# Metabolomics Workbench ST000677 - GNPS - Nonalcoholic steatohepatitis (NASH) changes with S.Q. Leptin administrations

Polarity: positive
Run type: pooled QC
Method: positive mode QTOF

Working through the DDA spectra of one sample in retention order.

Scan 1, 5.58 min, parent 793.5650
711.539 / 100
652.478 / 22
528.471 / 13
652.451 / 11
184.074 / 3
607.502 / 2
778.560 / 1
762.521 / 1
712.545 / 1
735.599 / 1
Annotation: Unknown.

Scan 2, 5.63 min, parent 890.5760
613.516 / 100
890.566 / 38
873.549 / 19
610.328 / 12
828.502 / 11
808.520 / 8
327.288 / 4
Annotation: [M+NH4]+ of PI 37:4, C46H81O13P (rule-based lipid annotation). Only the total of carbons and double bonds is known.
Peak formulas, by exact mass: 327.288 = C20H39O3+ | 613.516 = C40H69O4+ | 828.502 = C43H75NO12P+ loss of C3H10O | 873.549 = C46H82O13P+ loss of NH3 | 890.566 = C46H85NO13P+ (precursor)

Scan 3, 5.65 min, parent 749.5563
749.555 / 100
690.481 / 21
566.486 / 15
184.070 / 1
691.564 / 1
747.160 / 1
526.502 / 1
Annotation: Ion C41H79N2NaO6P+, likely [M+Na]+ of C41H79N2O6P; structure open. Class: Sphingolipids.
Peak formulas, by exact mass: 690.481 = C38H70NNaO6P+ loss of C3H9N | 749.555 = C41H79N2NaO6P+ (precursor)

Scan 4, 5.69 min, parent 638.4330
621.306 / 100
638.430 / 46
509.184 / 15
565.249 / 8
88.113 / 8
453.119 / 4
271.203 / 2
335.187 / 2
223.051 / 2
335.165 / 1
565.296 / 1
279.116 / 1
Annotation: No confident match or formula.

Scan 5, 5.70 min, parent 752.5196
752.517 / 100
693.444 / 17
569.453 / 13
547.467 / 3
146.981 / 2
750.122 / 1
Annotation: Ion C40H76NNaO8P+, likely [M+Na]+ of C40H76NO8P; structure open. Class: Glycerophospholipids.
Peak formulas, by exact mass: 146.981 = C2H5NaO4P+ | 547.467 = C33H64NaO4+ | 693.444 = C37H67NaO8P+ loss of C3H9N | 752.517 = C40H76NNaO8P+ (precursor)

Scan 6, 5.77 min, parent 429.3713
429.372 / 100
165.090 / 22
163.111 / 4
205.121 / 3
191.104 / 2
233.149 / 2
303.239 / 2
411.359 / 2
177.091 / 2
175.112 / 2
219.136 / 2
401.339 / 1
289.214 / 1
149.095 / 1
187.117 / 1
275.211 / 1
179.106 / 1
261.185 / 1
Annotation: The ion is C29H49O2+. Class: Prenol lipids.
Possible structures (probability): Cc1c(C)c2c(c(C)c1O)C=CC(C)(CCCC(C)CCCC(C)CCCC(C)C)O2 as [M+H]+ 0.12 | Tocopherylquinone, CC1=C(C)C(=O)C(CCC(C)(O)CCCC(C)CCCC(C)CCCC(C)C)=C(C)C1=O as [M+H-H2O]+ 0.09 | Cc1c(C)c2c(c(C)c1O)CCC(C)(CCCC(C)CCCC(C)CCCC(C)(C)O)O2 as [M+H-H2O]+ 0.04 | 13-hydroxy-alpha-tocopherol, Cc1c(C)c2c(c(C)c1O)CCC(C)(CCCC(C)CCCC(C)CCCC(C)CO)O2 as [M+H-H2O]+ 0.03 | not listed 0.72
Peak formulas, by exact mass: 149.095 = C10H13O+ | 163.111 = C11H15O+ | 165.090 = C10H13O2+ | 175.112 = C12H15O+ | 177.091 = C11H13O2+ | 179.106 = C11H15O2+ | 205.121 = C13H17O2+ | 261.185 = C17H25O2+ | 401.339 = C27H45O2+ loss of C2H4 | 411.359 = C29H47O+ loss of H2O | 429.372 = C29H49O2+ (precursor)

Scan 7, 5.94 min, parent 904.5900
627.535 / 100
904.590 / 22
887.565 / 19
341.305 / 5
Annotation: Ion C47H87NO13P+, likely [M+NH4]+ of C47H83O13P; structure open. Class: Glycerophospholipids.
Peak formulas, by exact mass: 341.305 = C21H41O3+ | 627.535 = C41H71O4+ | 887.565 = C47H84O13P+ loss of NH3 | 904.590 = C47H87NO13P+ (precursor)

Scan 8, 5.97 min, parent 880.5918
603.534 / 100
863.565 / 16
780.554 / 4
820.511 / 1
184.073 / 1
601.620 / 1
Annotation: PI 36:2, C45H83O13P, [M+NH4]+; phosphatidylinositol by its class-specific fragments. Sum composition; the individual chains are not resolved.
Peak formulas, by exact mass: 603.534 = C39H71O4+ | 863.565 = C45H84O13P+ loss of NH3

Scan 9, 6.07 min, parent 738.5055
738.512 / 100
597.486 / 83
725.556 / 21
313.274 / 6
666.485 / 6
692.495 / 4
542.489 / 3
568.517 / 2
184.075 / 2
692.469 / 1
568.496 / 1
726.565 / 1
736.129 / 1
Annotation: phosphatidylethanolamine; PE 36:5; C41H72NO8P; [M+H]+. Sum composition; the individual chains are not resolved.
Peak formulas, by exact mass: 313.274 = C19H37O3+ | 666.485 = C38H69NO6P+ loss of C3H4O2 | 738.512 = C41H73NO8P+ (precursor)

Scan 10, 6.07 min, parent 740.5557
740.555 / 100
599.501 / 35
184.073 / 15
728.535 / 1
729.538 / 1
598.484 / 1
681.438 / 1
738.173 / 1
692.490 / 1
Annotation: The ion is C42H79NO7P+.
Peak formulas, by exact mass: 184.073 = C5H15NO4P+ | 599.501 = C39H67O4+ | 740.555 = C42H79NO7P+ (precursor)

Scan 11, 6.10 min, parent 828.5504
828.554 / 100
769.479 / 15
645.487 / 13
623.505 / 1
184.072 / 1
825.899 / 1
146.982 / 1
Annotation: Ion C46H80NNaO8P+, likely [M+Na]+ of C46H80NO8P; structure open. Class: Glycerophospholipids.
Peak formulas, by exact mass: 769.479 = C43H71NaO8P+ loss of C3H9N | 828.554 = C46H80NNaO8P+ (precursor)

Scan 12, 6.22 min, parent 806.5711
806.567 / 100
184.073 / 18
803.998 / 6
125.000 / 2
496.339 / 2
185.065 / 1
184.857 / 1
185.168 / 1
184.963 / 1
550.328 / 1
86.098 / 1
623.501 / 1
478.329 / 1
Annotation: PC 38:6, C46H80NO8P, [M+H]+; phosphatidylcholine by its class-specific fragments. Sum composition; the individual chains are not resolved.
Peak formulas, by exact mass: 125.000 = C2H6O4P+ | 184.073 = C5H15NO4P+ | 550.328 = C30H49NO6P+ | 806.567 = C46H81NO8P+ (precursor)

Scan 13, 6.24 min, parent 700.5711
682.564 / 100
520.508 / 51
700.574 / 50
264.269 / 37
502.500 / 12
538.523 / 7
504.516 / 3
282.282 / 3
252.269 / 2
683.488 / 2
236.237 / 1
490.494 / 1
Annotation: hexosylceramide; HexCer 18:1;O2/16:0; C40H77NO8; [M+H]+. Double-bond positions are not determined.
Peak formulas, by exact mass: 264.269 = C18H34N+ | 502.500 = C34H64NO+ | 520.508 = C34H66NO2+ | 682.564 = C40H76NO7+ loss of H2O | 700.574 = C40H78NO8+ (precursor)

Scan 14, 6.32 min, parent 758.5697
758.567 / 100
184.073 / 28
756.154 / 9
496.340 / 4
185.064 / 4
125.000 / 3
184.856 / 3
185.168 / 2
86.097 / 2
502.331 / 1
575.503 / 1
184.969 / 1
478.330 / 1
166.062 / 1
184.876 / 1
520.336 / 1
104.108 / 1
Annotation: [M+H]+ of PC 34:2, C42H80NO8P (rule-based lipid annotation). Only the total of carbons and double bonds is known.
Peak formulas, by exact mass: 86.097 = C5H12N+ | 125.000 = C2H6O4P+ | 184.073 = C5H15NO4P+ | 496.340 = C24H51NO7P+ | 502.331 = C26H49NO6P+ | 575.503 = C37H67O4+ | 758.567 = C42H81NO8P+ (precursor)

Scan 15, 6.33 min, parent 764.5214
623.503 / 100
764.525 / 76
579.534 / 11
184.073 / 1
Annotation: The ion is C43H75NO8P+. Class: Glycerophospholipids.
Peak formulas, by exact mass: 579.534 = C37H71O4+ | 623.503 = C41H67O4+ | 764.525 = C43H75NO8P+ (precursor)

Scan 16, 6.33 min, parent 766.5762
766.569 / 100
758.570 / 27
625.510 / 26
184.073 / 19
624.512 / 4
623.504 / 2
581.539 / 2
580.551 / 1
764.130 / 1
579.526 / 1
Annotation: Lipid: PC O-36:5 (C44H80NO7P, [M+H]+).
Peak formulas, by exact mass: 184.073 = C5H15NO4P+ | 624.512 = C37H71NO4P+ | 766.569 = C44H81NO7P+ (precursor)

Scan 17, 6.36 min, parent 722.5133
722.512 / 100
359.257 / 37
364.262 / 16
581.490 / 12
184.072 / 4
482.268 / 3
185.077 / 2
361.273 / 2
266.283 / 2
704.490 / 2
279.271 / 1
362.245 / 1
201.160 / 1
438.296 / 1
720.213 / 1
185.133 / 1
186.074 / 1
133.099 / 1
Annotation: The ion is C41H73NO7P+. Class: Glycerophospholipids.
Peak formulas, by exact mass: 184.072 = C5H15NO4P+ | 266.283 = C18H36N+ | 359.257 = C23H35O3+ | 361.273 = C23H37O3+ | 482.268 = C25H41NO6P+ | 722.512 = C41H73NO7P+ (precursor)

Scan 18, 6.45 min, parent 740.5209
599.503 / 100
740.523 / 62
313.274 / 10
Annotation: The ion is C41H75NO8P+. Class: Glycerophospholipids.
Peak formulas, by exact mass: 313.274 = C19H37O3+ | 599.503 = C39H67O4+ | 740.523 = C41H75NO8P+ (precursor)

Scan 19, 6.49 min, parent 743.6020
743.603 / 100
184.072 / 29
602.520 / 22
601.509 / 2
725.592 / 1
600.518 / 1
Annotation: Level 3: SM 37:2;O2 | C42H83N2O6P | [M+H]+.
Peak formulas, by exact mass: 184.072 = C5H15NO4P+ | 743.603 = C42H84N2O6P+ (precursor)

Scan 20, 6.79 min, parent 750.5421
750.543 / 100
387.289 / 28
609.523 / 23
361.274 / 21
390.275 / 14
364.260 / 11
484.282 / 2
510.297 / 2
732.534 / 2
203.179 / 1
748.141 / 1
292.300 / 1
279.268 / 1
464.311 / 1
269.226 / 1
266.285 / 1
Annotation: Ion C43H77NO7P+, likely [M+H]+ of C43H76NO7P; structure open. Class: Glycerophospholipids.
Peak formulas, by exact mass: 361.274 = C23H37O3+ | 364.260 = C18H39NO4P+ | 387.289 = C25H39O3+ | 390.275 = C20H41NO4P+ | 484.282 = C25H43NO6P+ | 510.297 = C27H45NO6P+ | 609.523 = C41H69O3+ | 732.534 = C43H75NO6P+ loss of H2O | 750.543 = C43H77NO7P+ (precursor)

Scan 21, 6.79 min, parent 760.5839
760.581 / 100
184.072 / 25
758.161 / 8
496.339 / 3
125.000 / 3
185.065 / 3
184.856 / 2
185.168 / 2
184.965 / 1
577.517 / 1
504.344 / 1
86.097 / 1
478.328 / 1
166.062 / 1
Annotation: Lipid: PC 34:1 (C42H82NO8P, [M+H]+). Sum composition; the individual chains are not resolved.
Peak formulas, by exact mass: 86.097 = C5H12N+ | 125.000 = C2H6O4P+ | 184.072 = C5H15NO4P+ | 496.339 = C24H51NO7P+ | 504.344 = C26H51NO6P+ | 577.517 = C37H69O4+ | 760.581 = C42H83NO8P+ (precursor)

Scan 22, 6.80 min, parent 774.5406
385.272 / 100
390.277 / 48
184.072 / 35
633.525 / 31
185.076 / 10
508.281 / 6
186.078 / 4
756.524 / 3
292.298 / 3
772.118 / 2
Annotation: The ion is C45H77NO7P+. Class: Glycerophospholipids.
Peak formulas, by exact mass: 184.072 = C5H15NO4P+ | 508.281 = C27H43NO6P+ | 633.525 = C43H69O3+

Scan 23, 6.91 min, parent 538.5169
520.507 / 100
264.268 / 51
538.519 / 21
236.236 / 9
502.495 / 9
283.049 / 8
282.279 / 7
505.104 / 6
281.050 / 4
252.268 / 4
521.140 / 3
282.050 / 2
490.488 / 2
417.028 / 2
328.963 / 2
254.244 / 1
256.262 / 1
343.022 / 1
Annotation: Lipid: Cer 18:1;O2/16:0 (C34H67NO3, [M+H]+). Double-bond positions are not determined.
Peak formulas, by exact mass: 236.236 = C16H30N+ | 252.268 = C17H34N+ | 264.268 = C18H34N+ | 282.279 = C18H36NO+ | 502.495 = C34H64NO+ loss of 2 H2O | 520.507 = C34H66NO2+ loss of H2O | 538.519 = C34H68NO3+ (precursor)

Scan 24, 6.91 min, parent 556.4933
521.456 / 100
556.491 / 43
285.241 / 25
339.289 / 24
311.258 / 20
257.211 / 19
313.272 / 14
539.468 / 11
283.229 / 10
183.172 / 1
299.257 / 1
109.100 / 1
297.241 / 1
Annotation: Level 3: DG 30:1 | C33H62O5 | [M+NH4]+.
Peak formulas, by exact mass: 257.211 = C15H29O3+ | 285.241 = C17H33O3+ | 311.258 = C19H35O3+ | 313.272 = C19H37O3+ | 339.289 = C21H39O3+ | 521.456 = C33H61O4+ loss of H2O + NH3 | 539.468 = C33H63O5+ loss of NH3 | 556.491 = C33H66NO5+ (precursor)

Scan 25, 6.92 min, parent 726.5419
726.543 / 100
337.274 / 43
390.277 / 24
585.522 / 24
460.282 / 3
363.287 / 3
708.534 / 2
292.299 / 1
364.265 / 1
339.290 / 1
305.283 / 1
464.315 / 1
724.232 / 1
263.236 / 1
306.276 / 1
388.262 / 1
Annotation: [M+H]+ of PE O-36:4, C41H76NO7P.
Peak formulas, by exact mass: 337.274 = C21H37O3+ | 363.287 = C23H39O3+ | 460.282 = C23H43NO6P+ | 585.522 = C39H69O3+ | 708.534 = C41H75NO6P+ loss of H2O | 726.543 = C41H77NO7P+ (precursor)

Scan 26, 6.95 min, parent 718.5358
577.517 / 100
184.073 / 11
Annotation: The ion is C39H77NO8P+. Class: Glycerophospholipids.
Peak formulas, by exact mass: 184.073 = C5H15NO4P+ | 577.517 = C37H69O4+

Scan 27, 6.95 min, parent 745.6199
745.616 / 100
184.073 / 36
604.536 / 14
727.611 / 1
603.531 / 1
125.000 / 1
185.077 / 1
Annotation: Fragments are those of a sphingomyelin. Mass fits SM 37:1;O2, C42H85N2O6P, as [M+H]+.
Peak formulas, by exact mass: 184.073 = C5H15NO4P+ | 745.616 = C42H86N2O6P+ (precursor)

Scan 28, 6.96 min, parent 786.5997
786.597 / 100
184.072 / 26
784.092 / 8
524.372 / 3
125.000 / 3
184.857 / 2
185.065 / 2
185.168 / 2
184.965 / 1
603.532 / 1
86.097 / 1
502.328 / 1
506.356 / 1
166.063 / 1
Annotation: Fragments are those of a phosphatidylcholine. Mass fits PC 36:2, C44H84NO8P, as [M+H]+.
Peak formulas, by exact mass: 86.097 = C5H12N+ | 125.000 = C2H6O4P+ | 184.072 = C5H15NO4P+ | 502.328 = C26H49NO6P+ | 524.372 = C26H55NO7P+ | 603.532 = C39H71O4+ | 786.597 = C44H85NO8P+ (precursor)

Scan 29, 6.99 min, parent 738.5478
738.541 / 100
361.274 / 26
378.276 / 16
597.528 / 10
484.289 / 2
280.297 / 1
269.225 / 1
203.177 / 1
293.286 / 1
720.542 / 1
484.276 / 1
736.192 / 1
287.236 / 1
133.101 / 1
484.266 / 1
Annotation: Ion C42H77NO7P+, likely [M+H]+ of C42H76NO7P; structure open. Class: Glycerophospholipids.
Peak formulas, by exact mass: 269.225 = C20H29+ | 361.274 = C23H37O3+ | 378.276 = C19H41NO4P+ | 738.541 = C42H77NO7P+ (precursor)
